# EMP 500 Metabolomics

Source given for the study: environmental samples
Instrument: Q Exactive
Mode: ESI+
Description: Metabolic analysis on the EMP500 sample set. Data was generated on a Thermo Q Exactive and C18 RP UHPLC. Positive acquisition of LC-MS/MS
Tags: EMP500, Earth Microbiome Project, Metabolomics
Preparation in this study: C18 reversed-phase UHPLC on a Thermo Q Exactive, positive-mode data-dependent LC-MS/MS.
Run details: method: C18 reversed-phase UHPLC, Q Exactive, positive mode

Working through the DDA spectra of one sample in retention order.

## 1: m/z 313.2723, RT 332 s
strong (>30%): 57.0703 [C4H9+] 69.0702 [C5H9+] 71.0858 [C5H11+] 81.0700 [C6H9+] 83.0856 [C6H11+] 95.0855 [C7H11+] 97.1012 [C7H13+] 109.1012 [C8H13+] 111.1168 [C8H15+] 123.1168 [C9H15+] 141.1273 [C9H17O+] 245.2262 [C18H29+ (CH8O3 lost)] 263.2365 [C18H31O+ (CH6O2 lost)] 299.2574 [C18H35O3+ (CH2 lost)]
Interpretation: Likely formula C19H36O3 ([M+H]+, ion C19H37O3+). Class: Fatty Acyls.
Chance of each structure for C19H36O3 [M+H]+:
  Methyl 10-oxooctadecanoate, CCCCCCCCC(=O)CCCCCCCCC(=O)OC 14%
  not listed 86%

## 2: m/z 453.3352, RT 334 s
strong (>30%): 81.0700 [C6H9+] 95.0855 [C7H11+] 107.0855 [C8H11+] 109.1012 [C8H13+] 121.1011 133.1012 137.0961 [C9H13O+] 147.1168 149.0962 [C10H13O+] 161.1326 [C12H17+] 173.1326 [C13H17+] 254.1983 311.2362 [C22H31O+] 453.3360 [C30H45O3+ (precursor)]
Interpretation: The ion is C30H45O3+.

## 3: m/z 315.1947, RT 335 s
strong (>30%): 187.1117 [C13H15O+] 315.1953 [C20H27O3+ (precursor)]
medium (5-30%): 147.0804 [C10H11O+] 199.1117 [C14H15O+] 213.1273 [C15H17O+] 227.1432 [C16H19O+ (C4H8O2 lost)] 269.1896 [C19H25O+ (CH2O2 lost)]
weak (<5%): 131.0854 [C10H11+] 145.0648 [C10H9O+] 171.0803 [C12H11O+] 188.1151 209.1324 [C16H17+] 251.1793 [C19H23+ (CH2O2 + H2O lost)]
Interpretation: Level 2: 1,4a-dimethyl-9-oxo-7-propan-2-yl-3,4,10,10a-tetrahydro-2H-phenanthrene-1-carboxylic acid | C20H26O3 | [M+H]+ | CC(C)c1ccc2c(c1)C(=O)CC1C(C)(C(=O)O)CCCC21C. Class: Lipids and lipid-like molecules > Prenol lipids.

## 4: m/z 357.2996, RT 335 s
strong (>30%): 57.0703 [C4H9+] 69.0702 [C5H9+] 81.0700 [C6H9+] 83.0856 [C6H11+] 95.0855 [C7H11+] 97.1012 [C7H13+] 109.1012 [C8H13+] 121.1012 135.1168 149.1325 [C11H17+] 261.2574 [C19H33+ (C2H8O4 lost)] 279.2677 [C19H35O+ (C2H6O3 lost)] 307.2625 [C20H35O2+ (CH6O2 lost)] 357.3004 [C21H41O4+ (precursor)]
Interpretation: [M+H]+ of MG 18:1, C21H40O4.

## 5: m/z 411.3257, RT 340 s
strong (>30%): 69.0701 [C5H9+] 173.0961 [C12H13O+] 191.1066 [C12H15O2+] 411.3253 [C28H43O2+ (precursor)]
medium (5-30%): 57.0703 [C4H9+] 81.0700 [C6H9+] 83.0856 [C6H11+] 95.0855 [C7H11+] 109.1012 [C8H13+] 135.1169 175.1117 [C12H15O+] 213.1271 [C15H17O+] 215.1432 [C15H19O+] 393.3148 [C28H41O+ (H2O lost)]
Interpretation: The ion is C28H43O2+. Class: Steroids and steroid derivatives.

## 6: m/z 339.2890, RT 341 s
strong (>30%): 67.0545 [C5H7+] 81.0700 [C6H9+] 95.0855 [C7H11+] 109.1012 [C8H13+] 123.1168 [C9H15+] 307.2625 [C20H35O2+ (CH4O lost)]
medium (5-30%): 57.0703 [C4H9+] 69.0702 [C5H9+] 83.0856 [C6H11+] 93.0699 [C7H9+] 107.0856 [C8H11+] 121.1012 135.1168 137.1325 [C10H17+]
Interpretation: The ion is C21H39O3+. Class: Glycerolipids.

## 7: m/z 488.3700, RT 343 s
strong (>30%): 109.1012 [C8H13+] 177.0547 [C10H9O3+] 255.2105 [C19H27+] 301.2154 [C20H29O2+]
medium (5-30%): 81.0700 [C6H9+] 95.0856 [C7H11+] 107.0856 [C8H11+] 123.1168 [C9H15+] 133.1012 135.1168 145.0285 [C9H5O2+] 147.1169 173.1321 [C13H17+] 271.2053 [C19H27O+]
Interpretation: Likely formula C30H46O4 ([M+NH4]+, ion C30H50NO4+). Class: Prenol lipids.

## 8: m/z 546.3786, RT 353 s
strong (>30%): 153.1276 [C10H17O+] 171.1381 [C10H19O2+]
medium (5-30%): 69.0703 [C5H9+] 81.0700 [C6H9+] 95.0854 [C7H11+] 97.0650 [C6H9O+] 107.0855 [C8H11+] 109.1015 [C8H13+] 111.1169 [C8H15+] 121.1013 133.1010 135.1169 229.1229 [C15H17O2+] 467.3522 [C31H47O3+ (CH5NO3 lost)]
Interpretation: The ion is C32H52NO6+.

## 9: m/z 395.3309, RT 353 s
strong (>30%): 69.0702 [C5H9+]
medium (5-30%): 57.0704 [C4H9+] 81.0701 [C6H9+] 83.0857 [C6H11+] 95.0856 [C7H11+] 109.1012 [C8H13+] 125.1326 [C9H17+] 199.1483 [C15H19+] 211.1484 [C16H19+] 251.1797 [C19H23+] 253.1953 [C19H25+] 311.2367 [C22H31O+ (C6H12 lost)] 377.3206 [C28H41+ (H2O lost)] 395.3295 [C28H43O+ (precursor)]
Interpretation: Likely formula C28H42O ([M+H]+, ion C28H43O+). Class: Steroids and steroid derivatives.
Chance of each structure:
  CC(C)C(C)C=CC(C)C1CC=C2C3=C(CCC21C)C1(C)CCC(O)CC1=CC3 as [M+H]+ 26%
  Cerevisterol, CC(C)C(C)C=CC(C)C1CCC2C3=CC(O)C4(O)CC(O)CCC4(C)C3CCC21C as [M+H-2H2O]+ 14%
  not listed 60%

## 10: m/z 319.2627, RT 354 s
strong (>30%): 81.0701 [C6H9+] 95.0856 [C7H11+] 107.0857 [C8H11+] 109.1013 [C8H13+] 121.1013 123.1170 [C9H15+] 133.1013 147.1171 193.1225 [C12H17O2+] 255.2108 [C19H27+ (C2H8O2 lost)] 272.2090 273.2205 [C19H29O+ (C2H6O lost)] 301.2148 319.2635 [C21H35O2+ (precursor)]
Interpretation: The ion is C21H35O2+.

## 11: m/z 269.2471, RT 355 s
strong (>30%): 57.0703 [C4H9+] 69.0702 [C5H9+] 81.0700 [C6H9+] 83.0857 [C6H11+] 95.0856 [C7H11+] 97.1012 [C7H13+] 107.0855 [C8H11+] 109.1013 [C8H13+] 121.1012 135.1169 149.1327 163.1483 219.2110 [C16H27+ (CH6O2 lost)] 237.2213 [C16H29O+ (CH4O lost)]
Interpretation: The ion is C17H33O2+. Class: Fatty Acyls.
Chance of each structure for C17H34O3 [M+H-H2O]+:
  methyl 7-hydroxyhexadecanoate, CCCCCCCCCC(O)CCCCCC(=O)OC 7%
  methyl 10-hydroxyhexadecanoate, CCCCCCC(O)CCCCCCCCC(=O)OC 7%
  methyl 8-hydroxyhexadecanoate, CCCCCCCCC(O)CCCCCCC(=O)OC 6%
  methyl 6-hydroxyhexadecanoate, CCCCCCCCCCC(O)CCCCC(=O)OC 5%
  methyl 9-hydroxyhexadecanoate, CCCCCCCC(O)CCCCCCCC(=O)OC 3%
  not listed 72%

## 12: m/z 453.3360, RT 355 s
strong (>30%): 81.0701 [C6H9+] 95.0856 [C7H11+] 109.1013 [C8H13+] 133.1012 255.2107 [C19H27+] 301.2158 [C20H29O2+] 407.3317 [C29H43O+ (CH2O2 lost)] 453.3380 [C30H45O3+ (precursor)]
medium (5-30%): 121.1012 123.1168 [C9H15+] 135.1169 147.1170 173.1327 [C13H17+] 199.1483 [C15H19+]
Interpretation: The ion is C30H45O3+. Class: Prenol lipids.

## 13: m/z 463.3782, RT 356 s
strong (>30%): 57.0704 [C4H9+] 69.0702 [C5H9+] 71.0858 [C5H11+] 81.0701 [C6H9+] 95.0856 [C7H11+] 109.1012 [C8H13+] 123.1169 [C9H15+] 145.1013 147.1171 159.1170 381.3517 [C28H45+ (CH6O4 lost)] 399.3623 [C28H47O+ (CH2O2 + H2O lost)] 409.3463 [C29H45O+ (3 H2O lost)] 427.3572 [C29H47O2+ (2 H2O lost)]
Interpretation: Likely formula C29H50O4 ([M+H]+, ion C29H51O4+).
Chance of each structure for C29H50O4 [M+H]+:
  CCC(CCC(C)C1CCC2C3COC(=O)C4CC(O)C(O)CC4(C)C3CCC12C)C(C)C 6%
  CC(C)C(C)C(C)CC(C)(O)C1=CCC2C3CC(O)C4(O)CC(O)CCC4(C)C3CCC12C 4%
  not listed 90%

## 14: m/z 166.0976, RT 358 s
strong (>30%): 120.0809 124.0871 [C6H10N3+ (C2H2O lost)] 166.0978 [C8H12N3O+ (precursor)]
medium (5-30%): 83.0606 [C4H7N2+ (C4H5NO lost)] 84.0445 [C4H6NO+ (C4H6N2 lost)] 125.0711 [C6H9N2O+ (C2H3N lost)] 125.0821 148.0868 [C8H10N3+ (H2O lost)]
weak (<5%): 123.0917 149.0711 [C8H9N2O+ (NH3 lost)]
Interpretation: Likely formula C8H11N3O ([M+H]+, ion C8H12N3O+).

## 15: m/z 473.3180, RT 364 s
strong (>30%): 305.1297 [C17H22O3P+] 361.1932 [C21H30O3P+] 417.2557 [C25H38O3P+ (C4H8 lost)]
medium (5-30%): 57.0704 [C4H9+] 249.0675 [C13H14O3P+] 362.1965 473.3178 [C29H46O3P+ (precursor)]
weak (<5%): 306.1324 418.2580
Interpretation: Likely formula C29H45O3P ([M+H]+, ion C29H46O3P+). Class: Benzene and substituted derivatives.
Chance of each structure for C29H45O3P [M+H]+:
  CC(C)(C)c1ccc(OP(C)(=O)Oc2ccc(C(C)(C)C)cc2C(C)(C)C)c(C(C)(C)C)c1 25%
  bis(2,4-ditert-butylphenyl) methyl phosphite, COP(Oc1ccc(C(C)(C)C)cc1C(C)(C)C)Oc1ccc(C(C)(C)C)cc1C(C)(C)C 14%
  Cc1cc(C(C)(C)C)c(OP(O)Oc2ccc(C(C)(C)C)cc2C(C)(C)C)c(C(C)(C)C)c1 11%
  not listed 50%

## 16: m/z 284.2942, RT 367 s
strong (>30%): 284.2946 [C18H38NO+ (precursor)]
medium (5-30%): 55.0548 [C4H7+] 57.0704 [C4H9+] 69.0702 [C5H9+] 70.0655 [C4H8N+] 83.0857 [C6H11+] 84.0809 [C5H10N+] 97.1012 [C7H13+]
weak (<5%): 67.0546 [C5H7+] 81.0702 [C6H9+] 85.1014 [C6H13+] 95.0857 [C7H11+] 111.1170 [C8H15+] 266.2831 [C18H36N+ (H2O lost)]
Interpretation: The ion is C18H38NO+.

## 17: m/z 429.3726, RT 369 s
strong (>30%): 97.0649 [C6H9O+] 177.1278 [C12H17O+] 411.3629 [C29H47O+ (H2O lost)] 429.3740 [C29H49O2+ (precursor)]
medium (5-30%): 57.0705 [C4H9+] 69.0702 [C5H9+] 71.0859 [C5H11+] 81.0700 [C6H9+] 95.0855 [C7H11+] 107.0856 [C8H11+] 109.0649 [C7H9O+] 133.1010 135.1169 149.0964 [C10H13O+]
Interpretation: The ion is C29H49O2+. Class: Steroids and steroid derivatives.

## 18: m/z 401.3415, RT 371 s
strong (>30%): 81.0701 [C6H9+] 135.1170 275.2731 [C20H35+] 401.3421 [C27H45O2+ (precursor)]
medium (5-30%): 57.0704 [C4H9+] 71.0859 [C5H11+] 85.1014 [C6H13+] 95.0856 [C7H11+] 107.0856 [C8H11+] 109.1015 [C8H13+] 121.1013 149.1325 [C11H17+] 163.1485 [C12H19+] 177.1638 [C13H21+]
Interpretation: The ion is C27H45O2+.

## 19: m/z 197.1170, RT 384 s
strong (>30%): 179.1067 [C11H15O2+ (H2O lost)]
medium (5-30%): 67.0547 [C5H7+] 69.0703 [C5H9+] 81.0701 [C6H9+] 123.1171 [C9H15+ (C2H2O3 lost)] 127.0389 [C6H7O3+ (C5H10 lost)] 151.1123 [C10H15O+ (CH2O2 lost)] 197.1176 [C11H17O3+ (precursor)]
weak (<5%): 95.0493 [C6H7O+] 109.0286 [C6H5O2+ (C5H12O lost)] 123.0446 [C7H7O2+ (C4H10O lost)] 133.1012 161.0957 180.1100
Interpretation: Likely formula C11H16O3 ([M+H]+, ion C11H17O3+).
Chance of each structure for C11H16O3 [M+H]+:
  CCCCCc1cc(C)c(C(=O)O)o1 (in silico) 17%
  5-hexylfuran-2-carboxylic acid, CCCCCCc1ccc(C(=O)O)o1 11%
  3-hexylfuran-2-carboxylic acid, CCCCCCc1ccoc1C(=O)O 3%
  6-pentyl-2H-pyran-3-carboxylic acid, CCCCCC1=CC=C(C(=O)O)CO1 3%
  not listed 66%

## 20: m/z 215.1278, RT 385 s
strong (>30%): 127.0390 [C6H7O3+ (C5H12O lost)] 179.1066 [C11H15O2+ (2 H2O lost)]
medium (5-30%): 67.0547 [C5H7+] 69.0703 [C5H9+] 81.0702 [C6H9+] 95.0493 [C6H7O+] 99.0078 [C4H3O3+] 109.0285 [C6H5O2+] 109.0648 [C7H9O+] 123.0440 123.1168 [C9H15+ (C2H4O4 lost)] 151.1119 [C10H15O+ (CH2O2 + H2O lost)] 197.1182 [C11H17O3+ (H2O lost)]
weak (<5%): 185.1494
Interpretation: Likely formula C11H18O4 ([M+H]+, ion C11H19O4+).
Chance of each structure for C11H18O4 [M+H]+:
  Hexitronic acid, CCC(O)CCCC1=C(O)C(C)OC1=O 7%
  CCCCCC(O)C1=C(C)C(O)OC1=O (in silico) 4%
  not listed 89%

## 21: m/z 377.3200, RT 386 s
strong (>30%): 69.0702 [C5H9+]
medium (5-30%): 57.0703 [C4H9+] 67.0547 [C5H7+] 81.0700 [C6H9+] 83.0857 [C6H11+] 109.1012 [C8H13+] 125.1324 [C9H17+] 157.1012 [C12H13+] 251.1792 [C19H23+] 252.1862 [C19H24+•] 253.1946 [C19H25+] 377.3212 [C28H41+ (precursor)]
weak (<5%): 93.0696 [C7H9+] 156.1393
Interpretation: The ion is C28H41+. Class: Steroids and steroid derivatives.

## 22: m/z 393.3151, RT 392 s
strong (>30%): 69.0701 [C5H9+] 268.1808 393.3135 [C28H41O+ (precursor)]
medium (5-30%): 57.0704 [C4H9+] 73.0286 81.0700 [C6H9+] 83.0856 [C6H11+] 109.1012 [C8H13+] 173.0955 [C12H13O+]
weak (<5%): 89.0599 96.9827 195.1240 211.1470
Interpretation: The ion is C28H41O+. Class: Steroids and steroid derivatives.
Chance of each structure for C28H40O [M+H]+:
  CC(C)C(C)C=CC(C)C1CC=C2C3=C(CCC21C)C1(C)CCC(=O)C=C1CC3 (in silico) 10%
  not listed 90%

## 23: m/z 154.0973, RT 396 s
strong (>30%): 126.0662 [C5H8N3O+ (C2H4 lost)] 154.0976 [C7H12N3O+ (precursor)]
medium (5-30%): 70.0653 [C4H8N+ (C3H4N2O lost)] 89.0021 90.0010 98.0072 99.0059 101.0112 105.1193 135.9700
weak (<5%): 86.9849
Interpretation: The ion is C7H12N3O+.

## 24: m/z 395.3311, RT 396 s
strong (>30%): 69.0702 [C5H9+] 395.3289 [C28H43O+ (precursor)]
medium (5-30%): 57.0705 [C4H9+] 71.0858 [C5H11+] 81.0701 [C6H9+] 83.0857 [C6H11+] 95.0859 [C7H11+] 97.1013 [C7H13+] 107.0854 [C8H11+] 133.1012 145.1012 147.1169 173.0967 [C12H13O+] 173.1318 [C13H17+]
Interpretation: The ion is C28H43O+. Class: Steroids and steroid derivatives.

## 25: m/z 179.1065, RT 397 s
strong (>30%): 179.1066 [C11H15O2+ (precursor)]
medium (5-30%): 67.0545 [C5H7+] 69.0702 [C5H9+] 81.0701 [C6H9+ (C5H6O2 lost)] 95.0491 [C6H7O+ (C5H8O lost)] 109.0649 [C7H9O+ (C4H6O lost)] 123.0440 [C7H7O2+ (C4H8 lost)] 123.1168 [C9H15+ (C2O2 lost)] 133.1012 151.1121 [C10H15O+ (CO lost)]
weak (<5%): 105.0698 [C8H9+ (C3H6O2 lost)] 107.0854 [C8H11+ (C3H4O2 lost)] 123.0803 [C8H11O+ (C3H4O lost)] 137.0599 [C8H9O2+ (C3H6 lost)]
Interpretation: The ion is C11H15O2+.

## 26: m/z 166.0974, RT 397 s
strong (>30%): 84.0446 [C4H6NO+ (C4H6N2 lost)] 120.0809 124.0867 [C6H10N3+ (C2H2O lost)] 166.0977 [C8H12N3O+ (precursor)]
medium (5-30%): 148.0877 [C8H10N3+ (H2O lost)]
weak (<5%): 74.0234 115.9641 125.0709 [C6H9N2O+ (C2H3N lost)] 125.0820 126.0661 [C5H8N3O+ (C3H4 lost)] 149.0710 [C8H9N2O+ (NH3 lost)]
Interpretation: Likely formula C8H11N3O ([M+H]+, ion C8H12N3O+).
Chance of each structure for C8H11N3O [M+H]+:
  N-(2,5-dimethylpyrimidin-4-yl)acetamide, CC(=O)Nc1nc(C)ncc1C (in silico) 8%
  N-(4,6-dimethylpyrimidin-2-yl)acetamide, CC(=O)Nc1nc(C)cc(C)n1 3%
  not listed 89%

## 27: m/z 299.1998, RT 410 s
strong (>30%): 109.1014 [C8H13+] 133.1010 147.1169 173.1323 [C13H17+] 255.2105 [C19H27+ (CO2 lost)]
medium (5-30%): 81.0700 [C6H9+] 89.0594 95.0857 [C7H11+] 123.1169 [C9H15+] 159.1165 193.1225 [C12H17O2+] 199.1483 [C15H19+] 256.2131 283.2046
Interpretation: Ion formula probably C20H27O2+.

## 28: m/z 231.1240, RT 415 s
strong (>30%): 231.1240 [C12H15N4O+ (precursor)]
medium (5-30%): 83.0606 [C4H7N2+] 107.0599 [C6H7N2+] 148.0870 [C8H10N3+ (C4H5NO lost)] 149.0707 [C8H9N2O+ (C4H6N2 lost)] 150.0663 [C7H8N3O+ (C5H7N lost)]
weak (<5%): 86.0966 113.8823 118.9502 121.9729 125.0713 [C6H9N2O+] 165.9633 190.0977 [C10H12N3O+ (C2H3N lost)] 202.2200
Interpretation: Likely formula C12H14N4O ([M+H]+, ion C12H15N4O+).
Chance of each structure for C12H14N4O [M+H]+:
  Cc1cc(-n2c(C)nc(C)cc2=O)nc(C)n1 (in silico) 6%
  Cc1cc(N2N=C(C3CC3)CC2=O)nc(C)n1 4%
  not listed 90%

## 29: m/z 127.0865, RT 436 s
strong (>30%): 59.0608 [C2H7N2+ (C4H4O lost)] 85.0397 [C3H5N2O+ (C3H6 lost)] 85.0762 [C4H9N2+ (C2H2O lost)] 127.0864 [C6H11N2O+ (precursor)]
medium (5-30%): 58.0657 [C3H8N+ (C3H3NO lost)] 68.0498 [C4H6N+ (C2H5NO lost)] 69.0338 [C4H5O+ (C2H6N2 lost)] 82.0654 [C5H8N+ (CH3NO lost)] 84.0445 [C4H6NO+ (C2H5N lost)] 84.0809 [C5H10N+ (HNCO lost)] 85.0283 86.0602 [C4H8NO+ (C2H3N lost)] 86.0964 99.0917 [C5H11N2+ (CO lost)]
Interpretation: The ion is C6H11N2O+.

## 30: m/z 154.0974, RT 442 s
strong (>30%): 126.0662 [C5H8N3O+ (C2H4 lost)] 154.0974 [C7H12N3O+ (precursor)]
medium (5-30%): 59.0608 [C2H7N2+ (C5H5NO lost)] 70.0654 [C4H8N+ (C3H4N2O lost)] 89.0021 95.0604 [C5H7N2+ (C2H5NO lost)] 109.0761 [C6H9N2+ (CH3NO lost)] 111.0918 [C6H11N2+ (HNCO lost)] 112.0757 [C6H10NO+ (CH2N2 lost)] 112.0872 [C5H10N3+ (C2H2O lost)] 112.1115 113.1074 136.0867 [C7H10N3+ (H2O lost)]
weak (<5%): 96.0809 [C6H10N+ (CH2N2O lost)]
Interpretation: Likely formula C7H11N3O ([M+H]+, ion C7H12N3O+).
Chance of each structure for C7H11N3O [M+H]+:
  N-Acetylhistamine, CC(=O)NCCc1c[nH]cn1 34%
  not listed 66%

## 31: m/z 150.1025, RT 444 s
strong (>30%): 150.1023 [C8H12N3+ (precursor)]
medium (5-30%): 68.0498 [C4H6N+ (C4H6N2 lost)] 109.0761 [C6H9N2+ (C2H3N lost)] 110.0603 110.0839 123.0915 [C7H11N2+ (HCN lost)] 133.0759 [C8H9N2+ (NH3 lost)] 134.0708 [C7H8N3+ (CH4 lost)]
weak (<5%): 83.0603 [C4H7N2+ (C4H5N lost)] 107.0600 [C6H7N2+ (C2H5N lost)] 108.0556 [C5H6N3+ (C3H6 lost)] 108.0803 [C7H10N+ (CH2N2 lost)] 110.0716 [C5H8N3+ (C3H4 lost)] 126.0657
Interpretation: The ion is C8H12N3+.

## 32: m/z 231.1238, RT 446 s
strong (>30%): 231.1239 [C12H15N4O+ (precursor)]
medium (5-30%): 83.0605 [C4H7N2+] 107.0604 [C6H7N2+] 148.0866 [C8H10N3+ (C4H5NO lost)] 149.0711 [C8H9N2O+ (C4H6N2 lost)] 150.0660 [C7H8N3O+ (C5H7N lost)] 162.9982 189.1140 [C10H13N4+ (C2H2O lost)] 190.0976 [C10H12N3O+ (C2H3N lost)]
weak (<5%): 78.8885 82.0652 [C5H8N+] 84.0443 [C4H6NO+] 90.9765 125.0710 [C6H9N2O+]
Interpretation: The ion is C12H15N4O+.

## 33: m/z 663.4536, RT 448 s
strong (>30%): 383.1408 [C22H24O4P+] 439.2034 [C26H32O4P+] 495.2658 [C30H40O4P+] 551.3283 [C34H48O4P+]
medium (5-30%): 57.0704 327.0777 [C18H16O4P+] 440.2070 496.2693 552.3326 607.3917 [C38H56O4P+ (C4H8 lost)]
weak (<5%): 251.0463 384.1439 608.3951 663.4572 [C42H64O4P+ (precursor)]
Interpretation: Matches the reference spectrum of Tris(2,4-di-tert-butylphenyl)phosphate. Formula C42H63O4P, ion [M+H]+, structure CC(C)(C)c1ccc(OP(=O)(Oc2ccc(C(C)(C)C)cc2C(C)(C)C)Oc2ccc(C(C)(C)C)cc2C(C)(C)C)c(C(C)(C)C)c1. Compound class: Organic acids and derivatives / Organic phosphoric acids and derivatives.
